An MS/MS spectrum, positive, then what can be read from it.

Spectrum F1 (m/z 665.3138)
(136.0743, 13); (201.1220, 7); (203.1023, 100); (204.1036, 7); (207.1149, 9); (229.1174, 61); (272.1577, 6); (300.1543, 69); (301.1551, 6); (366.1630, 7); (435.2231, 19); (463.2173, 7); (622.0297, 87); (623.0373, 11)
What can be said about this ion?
Ion C30H45N6O11+, likely [M+H]+ of C30H44N6O11; structure open. Confidence 0.97. It comes off at 2.9 min.

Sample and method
Species: Staphylococcus aureus
Acquired on: impact
Study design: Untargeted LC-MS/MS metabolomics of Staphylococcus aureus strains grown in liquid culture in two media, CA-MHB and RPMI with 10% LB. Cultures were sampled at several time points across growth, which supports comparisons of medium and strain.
Time: 1.0 h
Method: positive polarity, MS2
Medium: RPMI + 10% LB
Strain: LAC
Project: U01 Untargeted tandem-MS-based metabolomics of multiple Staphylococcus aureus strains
